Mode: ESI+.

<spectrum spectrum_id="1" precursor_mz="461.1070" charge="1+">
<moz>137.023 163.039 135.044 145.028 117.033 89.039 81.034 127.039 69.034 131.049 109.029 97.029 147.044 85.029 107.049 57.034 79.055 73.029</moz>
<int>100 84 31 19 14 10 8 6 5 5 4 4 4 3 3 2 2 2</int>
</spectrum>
Composition C22H21O11+; not identified further. Energy setting: 27.5.
Fragment ions: 69.034 C4H5O+; 81.034 C5H5O+; 89.039 C7H5+; 97.029 C5H5O2+; 109.029 C6H5O2+; 117.033 C8H5O+; 127.039 C6H7O3+; 131.049 C9H7O+; 135.044 C8H7O2+; 137.023 C7H5O3+; 145.028 C9H5O2+; 163.039 C9H7O3+

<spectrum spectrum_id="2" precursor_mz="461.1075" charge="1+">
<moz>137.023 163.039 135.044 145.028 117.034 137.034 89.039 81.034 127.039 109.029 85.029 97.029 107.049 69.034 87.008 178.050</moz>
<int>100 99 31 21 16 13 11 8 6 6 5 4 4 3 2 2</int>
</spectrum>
Composition C22H21O11+; not identified further. Energy setting: 27.5.
Fragment ions: 81.034 C5H5O+; 85.029 C4H5O2+; 89.039 C7H5+; 97.029 C5H5O2+; 109.029 C6H5O2+; 117.034 C8H5O+; 127.039 C6H7O3+; 135.044 C8H7O2+; 137.023 C7H5O3+; 145.028 C9H5O2+; 163.039 C9H7O3+

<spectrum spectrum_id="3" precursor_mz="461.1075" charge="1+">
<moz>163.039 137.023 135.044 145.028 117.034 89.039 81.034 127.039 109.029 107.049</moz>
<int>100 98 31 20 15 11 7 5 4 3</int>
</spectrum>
Composition C22H21O11+; not identified further. Energy setting: 27.5.
Fragment ions: 81.034 C5H5O+; 89.039 C7H5+; 109.029 C6H5O2+; 117.034 C8H5O+; 127.039 C6H7O3+; 135.044 C8H7O2+; 137.023 C7H5O3+; 145.028 C9H5O2+; 163.039 C9H7O3+

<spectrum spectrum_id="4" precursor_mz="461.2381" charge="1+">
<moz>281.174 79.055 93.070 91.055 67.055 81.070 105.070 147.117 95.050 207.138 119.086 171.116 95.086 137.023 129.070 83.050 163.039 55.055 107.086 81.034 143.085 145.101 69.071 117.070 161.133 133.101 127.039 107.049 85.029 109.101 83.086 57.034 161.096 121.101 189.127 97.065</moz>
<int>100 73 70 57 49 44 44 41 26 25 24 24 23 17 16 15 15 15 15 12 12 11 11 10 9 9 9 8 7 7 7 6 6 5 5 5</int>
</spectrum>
C22H37O10+; most likely C22H36O10 as [M+H]+. No structure assigned. Energy setting: 27.5.
Fragment ions: 55.055 C4H7+; 57.034 C3H5O+; 67.055 C5H7+; 69.071 C5H9+; 79.055 C6H7+; 81.034 C5H5O+; 81.070 C6H9+; 83.050 C5H7O+; 83.086 C6H11+; 85.029 C4H5O2+; 91.055 C7H7+; 93.070 C7H9+; 95.050 C6H7O+; 95.086 C7H11+; 97.065 C6H9O+; 105.070 C8H9+; 107.049 C7H7O+; 107.086 C8H11+; 109.101 C8H13+; 117.070 C9H9+; 119.086 C9H11+; 121.101 C9H13+; 127.039 C6H7O3+; 129.070 C10H9+; 133.101 C10H13+; 137.023 C7H5O3+; 143.085 C11H11+; 145.101 C11H13+; 147.117 C11H15+; 161.096 C11H13O+; 161.133 C12H17+; 163.039 C9H7O3+; 171.116 C13H15+; 189.127 C13H17O+; 207.138 C13H19O2+; 281.174 C16H25O4+

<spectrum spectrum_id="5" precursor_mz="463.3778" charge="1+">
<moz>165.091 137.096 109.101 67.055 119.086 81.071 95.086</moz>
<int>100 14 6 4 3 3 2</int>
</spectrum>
Best ion formula, uncertain: C29H51O4+. Energy setting: 27.5.
Fragment ions: 109.101 C8H13+; 137.096 C9H13O+; 165.091 C10H13O2+

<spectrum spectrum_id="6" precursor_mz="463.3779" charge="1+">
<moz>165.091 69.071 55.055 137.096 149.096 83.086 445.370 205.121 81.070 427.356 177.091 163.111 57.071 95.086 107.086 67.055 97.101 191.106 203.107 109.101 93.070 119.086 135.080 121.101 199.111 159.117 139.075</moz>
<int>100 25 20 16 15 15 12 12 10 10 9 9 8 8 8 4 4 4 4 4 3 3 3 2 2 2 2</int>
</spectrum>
Composition C29H51O4+; not identified further. Energy setting: 27.5.
Fragment ions: 55.055 C4H7+; 57.071 C4H9+; 69.071 C5H9+; 81.070 C6H9+; 83.086 C6H11+; 95.086 C7H11+; 107.086 C8H11+; 137.096 C9H13O+; 149.096 C10H13O+; 163.111 C11H15O+; 165.091 C10H13O2+; 177.091 C11H13O2+

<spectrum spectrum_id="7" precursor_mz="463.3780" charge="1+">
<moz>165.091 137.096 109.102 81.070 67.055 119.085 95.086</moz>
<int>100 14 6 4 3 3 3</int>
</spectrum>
Best ion formula, uncertain: C29H51O4+. Energy setting: 27.5.
Fragment ions: 109.102 C8H13+; 137.096 C9H13O+; 165.091 C10H13O2+

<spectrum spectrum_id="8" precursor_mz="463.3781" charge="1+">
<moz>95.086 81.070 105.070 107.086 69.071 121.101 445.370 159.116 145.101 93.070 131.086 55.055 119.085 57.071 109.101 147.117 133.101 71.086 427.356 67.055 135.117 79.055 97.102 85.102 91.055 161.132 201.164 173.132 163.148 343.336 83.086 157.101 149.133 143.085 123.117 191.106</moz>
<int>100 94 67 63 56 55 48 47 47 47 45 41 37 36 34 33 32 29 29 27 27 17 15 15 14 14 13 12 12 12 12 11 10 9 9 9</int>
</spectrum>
C29H51O4+; most likely C29H50O4 as [M+H]+. No structure assigned. Energy setting: 27.5.
Fragment ions: 55.055 C4H7+; 57.071 C4H9+; 67.055 C5H7+; 69.071 C5H9+; 71.086 C5H11+; 79.055 C6H7+; 81.070 C6H9+; 83.086 C6H11+; 85.102 C6H13+; 91.055 C7H7+; 93.070 C7H9+; 95.086 C7H11+; 97.102 C7H13+; 105.070 C8H9+; 107.086 C8H11+; 109.101 C8H13+; 119.085 C9H11+; 121.101 C9H13+; 123.117 C9H15+; 131.086 C10H11+; 133.101 C10H13+; 135.117 C10H15+; 143.085 C11H11+; 145.101 C11H13+; 147.117 C11H15+; 149.133 C11H17+; 157.101 C12H13+; 159.116 C12H15+; 161.132 C12H17+; 163.148 C12H19+; 173.132 C13H17+; 201.164 C15H21+; 343.336 C25H43+

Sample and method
Organism listed for the study: Alsophila spinulosa
Acquired on: Q Exactive
Title: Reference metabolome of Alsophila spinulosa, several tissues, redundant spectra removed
